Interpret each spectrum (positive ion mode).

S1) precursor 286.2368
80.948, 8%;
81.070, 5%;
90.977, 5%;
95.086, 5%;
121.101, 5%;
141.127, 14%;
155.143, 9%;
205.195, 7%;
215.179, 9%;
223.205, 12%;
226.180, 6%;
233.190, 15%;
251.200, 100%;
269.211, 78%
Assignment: Likely formula C16H28O3 ([M+NH4]+, ion C16H32NO3+). Estimated probability 0.85. Eluted at 382 s. Collision energy 25.
Assigned peaks: m/z 81.070 C6H9+; m/z 95.086 C7H11+; m/z 121.101 C9H13+; m/z 141.127 C9H17O+; m/z 155.143 C10H19O+; m/z 205.195 C15H25+; m/z 215.179 C16H23+; m/z 223.205 C15H27O+; m/z 226.180 C13H24NO2+; m/z 233.190 C16H25O+; m/z 251.200 C16H27O2+; m/z 269.211 C16H29O3+

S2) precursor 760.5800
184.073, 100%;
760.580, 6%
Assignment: Likely formula C42H82NO8P ([M+H]+, ion C42H83NO8P+). Class: Glycerophospholipids. Estimated probability 0.94. Eluted at 383 s. Collision energy 25.
Assigned peaks: m/z 184.073 C5H15NO4P+; m/z 760.580 C42H83NO8P+ precursor

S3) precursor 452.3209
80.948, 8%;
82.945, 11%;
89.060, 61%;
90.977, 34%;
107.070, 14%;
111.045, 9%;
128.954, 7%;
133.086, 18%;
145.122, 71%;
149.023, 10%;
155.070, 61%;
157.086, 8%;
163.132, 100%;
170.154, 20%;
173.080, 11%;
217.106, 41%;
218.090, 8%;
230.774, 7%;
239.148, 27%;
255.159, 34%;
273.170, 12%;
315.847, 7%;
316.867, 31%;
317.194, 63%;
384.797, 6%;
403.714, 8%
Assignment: The ion is C22H46NO8+. Estimated probability 0.97. Eluted at 383 s. Collision energy 25.
Assigned peaks: m/z 89.060 C4H9O2+; m/z 107.070 C4H11O3+; m/z 111.045 C6H7O2+; m/z 133.086 C6H13O3+; m/z 145.122 C8H17O2+; m/z 149.023 C8H5O3+; m/z 155.070 C8H11O3+; m/z 157.086 C8H13O3+; m/z 163.132 C8H19O3+; m/z 170.154 C10H20NO+; m/z 173.080 C8H13O4+; m/z 217.106 C10H17O5+; m/z 239.148 C10H23O6+

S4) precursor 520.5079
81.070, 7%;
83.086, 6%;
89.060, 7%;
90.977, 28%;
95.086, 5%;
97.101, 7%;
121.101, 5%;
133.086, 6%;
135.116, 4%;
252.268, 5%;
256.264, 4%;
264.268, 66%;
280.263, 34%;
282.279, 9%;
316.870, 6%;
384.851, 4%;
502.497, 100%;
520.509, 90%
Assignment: Level 3: Cer 18:1;O2/16:0 | C34H67NO3 | [M+H-H2O]+. Double-bond positions are not determined. Eluted at 383 s. Collision energy 25.
Assigned peaks: m/z 81.070 C6H9+; m/z 83.086 C6H11+; m/z 95.086 C7H11+; m/z 97.101 C7H13+; m/z 121.101 C9H13+; m/z 135.116 C10H15+; m/z 252.268 C17H34N+; m/z 256.264 C16H34NO+; m/z 264.268 C18H34N+; m/z 280.263 C18H34NO+; m/z 282.279 C18H36NO+; m/z 502.497 C34H64NO+; m/z 520.509 C34H66NO2+ precursor

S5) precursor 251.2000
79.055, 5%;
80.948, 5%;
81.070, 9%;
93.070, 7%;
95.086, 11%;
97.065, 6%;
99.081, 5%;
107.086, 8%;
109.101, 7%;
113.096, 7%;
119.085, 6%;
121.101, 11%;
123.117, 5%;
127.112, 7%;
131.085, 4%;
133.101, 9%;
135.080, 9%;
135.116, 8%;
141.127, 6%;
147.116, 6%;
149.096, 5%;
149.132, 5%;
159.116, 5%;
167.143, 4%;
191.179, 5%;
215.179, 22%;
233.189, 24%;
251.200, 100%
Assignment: The ion is C16H27O2+. Estimated probability 1.00. Eluted at 385 s. Collision energy 25.
Assigned peaks: m/z 79.055 C6H7+; m/z 81.070 C6H9+; m/z 93.070 C7H9+; m/z 95.086 C7H11+; m/z 97.065 C6H9O+; m/z 99.081 C6H11O+; m/z 107.086 C8H11+; m/z 109.101 C8H13+; m/z 113.096 C7H13O+; m/z 119.085 C9H11+; m/z 121.101 C9H13+; m/z 123.117 C9H15+; m/z 127.112 C8H15O+; m/z 131.085 C10H11+; m/z 133.101 C10H13+; m/z 135.080 C9H11O+; m/z 135.116 C10H15+; m/z 141.127 C9H17O+; m/z 147.116 C11H15+; m/z 149.096 C10H13O+; m/z 149.132 C11H17+; m/z 167.143 C11H19O+; m/z 191.179 C14H23+; m/z 215.179 C16H23+; m/z 233.189 C16H25O+; m/z 251.200 C16H27O2+ precursor

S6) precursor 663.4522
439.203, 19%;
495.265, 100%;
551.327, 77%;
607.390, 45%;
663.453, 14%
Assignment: C42H63O4P, seen as [M+H]+. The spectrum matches Tris(2,4-di-tert-butylphenyl)phosphate, CC(C)(C)c1cc(C(C)(C)C)ccc1OP(=O)(Oc1ccc(C(C)(C)C)cc1C(C)(C)C)Oc1ccc(C(C)(C)C)cc1C(C)(C)C (MSI level 2). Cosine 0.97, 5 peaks. Eluted at 386 s. Collision energy 25.
Assigned peaks: m/z 439.203 C26H32O4P+; m/z 495.265 C30H40O4P+; m/z 551.327 C34H48O4P+; m/z 607.390 C38H56O4P+; m/z 663.453 C42H64O4P+ precursor

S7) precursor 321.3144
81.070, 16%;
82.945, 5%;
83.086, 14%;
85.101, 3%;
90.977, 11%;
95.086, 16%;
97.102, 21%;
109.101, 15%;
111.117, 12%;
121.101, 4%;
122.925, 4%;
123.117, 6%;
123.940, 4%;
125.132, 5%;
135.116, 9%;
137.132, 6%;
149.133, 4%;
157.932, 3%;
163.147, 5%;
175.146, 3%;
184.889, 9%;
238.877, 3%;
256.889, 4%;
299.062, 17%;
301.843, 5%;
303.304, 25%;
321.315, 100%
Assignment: The ion is C22H41O+. Estimated probability 0.97. Eluted at 386 s. Collision energy 25.
Assigned peaks: m/z 81.070 C6H9+; m/z 83.086 C6H11+; m/z 85.101 C6H13+; m/z 95.086 C7H11+; m/z 97.102 C7H13+; m/z 109.101 C8H13+; m/z 111.117 C8H15+; m/z 121.101 C9H13+; m/z 123.117 C9H15+; m/z 125.132 C9H17+; m/z 135.116 C10H15+; m/z 137.132 C10H17+; m/z 149.133 C11H17+; m/z 163.147 C12H19+; m/z 303.304 C22H39+; m/z 321.315 C22H41O+ precursor

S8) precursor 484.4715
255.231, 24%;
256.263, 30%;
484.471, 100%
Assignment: The ion is C30H62NO3+. Estimated probability 0.92. Eluted at 386 s. Collision energy 25.
Assigned peaks: m/z 255.231 C16H31O2+; m/z 256.263 C16H34NO+; m/z 484.471 C30H62NO3+ precursor

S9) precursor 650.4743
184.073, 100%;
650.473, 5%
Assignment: The ion is C34H69NO8P+. Class: Glycerophospholipids. Estimated probability 1.00. Eluted at 386 s. Collision energy 25.
Assigned peaks: m/z 184.073 C5H15NO4P+; m/z 650.473 C34H69NO8P+ precursor

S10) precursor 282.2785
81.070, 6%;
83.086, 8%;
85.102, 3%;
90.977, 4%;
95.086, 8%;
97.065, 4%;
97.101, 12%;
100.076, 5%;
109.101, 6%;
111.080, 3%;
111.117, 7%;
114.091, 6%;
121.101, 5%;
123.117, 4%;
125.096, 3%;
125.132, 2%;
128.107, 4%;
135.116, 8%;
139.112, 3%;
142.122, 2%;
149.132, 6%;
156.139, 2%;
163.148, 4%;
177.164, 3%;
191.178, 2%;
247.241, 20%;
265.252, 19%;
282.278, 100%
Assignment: The ion is C18H36NO+. Estimated probability 1.00. Eluted at 387 s. Collision energy 25.
Assigned peaks: m/z 81.070 C6H9+; m/z 83.086 C6H11+; m/z 85.102 C6H13+; m/z 95.086 C7H11+; m/z 97.065 C6H9O+; m/z 97.101 C7H13+; m/z 100.076 C5H10NO+; m/z 109.101 C8H13+; m/z 111.080 C7H11O+; m/z 111.117 C8H15+; m/z 114.091 C6H12NO+; m/z 121.101 C9H13+; m/z 123.117 C9H15+; m/z 125.096 C8H13O+; m/z 125.132 C9H17+; m/z 128.107 C7H14NO+; m/z 135.116 C10H15+; m/z 139.112 C9H15O+; m/z 142.122 C8H16NO+; m/z 149.132 C11H17+; m/z 156.139 C9H18NO+; m/z 247.241 C18H31+; m/z 265.252 C18H33O+; m/z 282.278 C18H36NO+ precursor

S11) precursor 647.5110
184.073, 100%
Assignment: Lipid: SM 30:1;O2 (C35H71N2O6P, [M+H]+). Eluted at 387 s. Collision energy 25.
Assigned peaks: m/z 184.073 C5H15NO4P+

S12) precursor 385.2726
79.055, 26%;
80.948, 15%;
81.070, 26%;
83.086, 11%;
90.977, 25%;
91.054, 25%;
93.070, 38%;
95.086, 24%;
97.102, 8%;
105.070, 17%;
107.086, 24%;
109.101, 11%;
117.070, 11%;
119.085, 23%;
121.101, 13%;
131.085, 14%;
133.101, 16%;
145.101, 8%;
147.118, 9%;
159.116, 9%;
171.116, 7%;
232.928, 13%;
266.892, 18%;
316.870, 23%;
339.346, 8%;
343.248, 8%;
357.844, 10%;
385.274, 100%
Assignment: The ion is C25H37O3+. Estimated probability 1.00. Eluted at 387 s. Collision energy 25.
Assigned peaks: m/z 79.055 C6H7+; m/z 81.070 C6H9+; m/z 83.086 C6H11+; m/z 91.054 C7H7+; m/z 93.070 C7H9+; m/z 95.086 C7H11+; m/z 97.102 C7H13+; m/z 105.070 C8H9+; m/z 107.086 C8H11+; m/z 109.101 C8H13+; m/z 117.070 C9H9+; m/z 119.085 C9H11+; m/z 121.101 C9H13+; m/z 131.085 C10H11+; m/z 133.101 C10H13+; m/z 145.101 C11H13+; m/z 147.118 C11H15+; m/z 159.116 C12H15+; m/z 171.116 C13H15+; m/z 385.274 C25H37O3+ precursor

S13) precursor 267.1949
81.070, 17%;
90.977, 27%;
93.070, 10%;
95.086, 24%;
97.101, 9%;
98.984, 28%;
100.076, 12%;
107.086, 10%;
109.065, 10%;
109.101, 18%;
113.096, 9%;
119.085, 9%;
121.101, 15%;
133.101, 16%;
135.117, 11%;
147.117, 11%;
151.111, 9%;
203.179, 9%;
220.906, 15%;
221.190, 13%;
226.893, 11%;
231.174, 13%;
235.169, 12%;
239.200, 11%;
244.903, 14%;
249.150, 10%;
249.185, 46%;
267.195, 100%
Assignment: The ion is C16H27O3+. Estimated probability 0.94. Eluted at 388 s. Collision energy 25.
Assigned peaks: m/z 81.070 C6H9+; m/z 93.070 C7H9+; m/z 95.086 C7H11+; m/z 97.101 C7H13+; m/z 107.086 C8H11+; m/z 109.065 C7H9O+; m/z 109.101 C8H13+; m/z 113.096 C7H13O+; m/z 119.085 C9H11+; m/z 121.101 C9H13+; m/z 133.101 C10H13+; m/z 135.117 C10H15+; m/z 147.117 C11H15+; m/z 151.111 C10H15O+; m/z 203.179 C15H23+; m/z 221.190 C15H25O+; m/z 231.174 C16H23O+; m/z 235.169 C15H23O2+; m/z 239.200 C15H27O2+; m/z 249.185 C16H25O2+; m/z 267.195 C16H27O3+ precursor

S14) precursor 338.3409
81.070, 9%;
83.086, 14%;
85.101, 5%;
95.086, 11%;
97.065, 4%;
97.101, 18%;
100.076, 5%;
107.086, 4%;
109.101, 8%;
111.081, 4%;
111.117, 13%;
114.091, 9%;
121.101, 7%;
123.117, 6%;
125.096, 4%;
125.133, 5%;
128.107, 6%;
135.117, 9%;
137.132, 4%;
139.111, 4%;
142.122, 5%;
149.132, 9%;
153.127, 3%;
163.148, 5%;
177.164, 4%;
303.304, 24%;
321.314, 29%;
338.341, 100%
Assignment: The ion is C22H44NO+. Class: Fatty Acyls. Estimated probability 1.00. Eluted at 388 s. Collision energy 25.
Assigned peaks: m/z 81.070 C6H9+; m/z 83.086 C6H11+; m/z 85.101 C6H13+; m/z 95.086 C7H11+; m/z 97.065 C6H9O+; m/z 97.101 C7H13+; m/z 100.076 C5H10NO+; m/z 107.086 C8H11+; m/z 109.101 C8H13+; m/z 111.081 C7H11O+; m/z 111.117 C8H15+; m/z 114.091 C6H12NO+; m/z 121.101 C9H13+; m/z 123.117 C9H15+; m/z 125.096 C8H13O+; m/z 125.133 C9H17+; m/z 128.107 C7H14NO+; m/z 135.117 C10H15+; m/z 137.132 C10H17+; m/z 139.111 C9H15O+; m/z 142.122 C8H16NO+; m/z 149.132 C11H17+; m/z 153.127 C10H17O+; m/z 163.148 C12H19+; m/z 177.164 C13H21+; m/z 303.304 C22H39+; m/z 321.314 C22H41O+; m/z 338.341 C22H44NO+ precursor

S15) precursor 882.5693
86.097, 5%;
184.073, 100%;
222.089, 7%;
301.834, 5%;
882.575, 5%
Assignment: No confident match or formula. Eluted at 388 s. Collision energy 25.

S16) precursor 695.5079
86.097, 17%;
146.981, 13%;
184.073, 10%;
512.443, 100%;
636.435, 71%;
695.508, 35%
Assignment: Likely formula C37H73N2O6P ([M+Na]+, ion C37H73N2NaO6P+). Estimated probability 0.96. Eluted at 389 s. Collision energy 25.
Assigned peaks: m/z 86.097 C5H12N+; m/z 146.981 C2H5NaO4P+; m/z 512.443 C32H59NNaO2+; m/z 636.435 C34H64NNaO6P+; m/z 695.508 C37H73N2NaO6P+ precursor

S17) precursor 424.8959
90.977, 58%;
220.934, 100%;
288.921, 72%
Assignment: Unassigned. Eluted at 389 s. Collision energy 25.

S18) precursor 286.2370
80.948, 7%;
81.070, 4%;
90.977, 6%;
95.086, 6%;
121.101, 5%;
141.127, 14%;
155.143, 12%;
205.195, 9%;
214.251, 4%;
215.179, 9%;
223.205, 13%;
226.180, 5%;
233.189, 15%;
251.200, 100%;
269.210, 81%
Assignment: Likely formula C16H28O3 ([M+NH4]+, ion C16H32NO3+). Estimated probability 0.85. Eluted at 389 s. Collision energy 25.
Assigned peaks: m/z 81.070 C6H9+; m/z 95.086 C7H11+; m/z 121.101 C9H13+; m/z 141.127 C9H17O+; m/z 155.143 C10H19O+; m/z 205.195 C15H25+; m/z 215.179 C16H23+; m/z 223.205 C15H27O+; m/z 226.180 C13H24NO2+; m/z 233.189 C16H25O+; m/z 251.200 C16H27O2+; m/z 269.210 C16H29O3+

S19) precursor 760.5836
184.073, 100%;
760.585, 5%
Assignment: Likely formula C42H82NO8P ([M+H]+, ion C42H83NO8P+). Class: Glycerophospholipids. Estimated probability 0.94. Eluted at 390 s. Collision energy 25.
Assigned peaks: m/z 184.073 C5H15NO4P+; m/z 760.585 C42H83NO8P+ precursor

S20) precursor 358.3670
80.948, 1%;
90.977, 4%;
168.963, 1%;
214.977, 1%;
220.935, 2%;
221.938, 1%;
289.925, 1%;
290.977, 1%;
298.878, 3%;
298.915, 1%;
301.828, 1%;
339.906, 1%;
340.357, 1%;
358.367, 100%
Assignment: Unassigned. Eluted at 390 s. Collision energy 25.

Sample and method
Organism or sample type: Homo sapiens
MS platform: ABI Sciex 6600 TripleTOF
Sample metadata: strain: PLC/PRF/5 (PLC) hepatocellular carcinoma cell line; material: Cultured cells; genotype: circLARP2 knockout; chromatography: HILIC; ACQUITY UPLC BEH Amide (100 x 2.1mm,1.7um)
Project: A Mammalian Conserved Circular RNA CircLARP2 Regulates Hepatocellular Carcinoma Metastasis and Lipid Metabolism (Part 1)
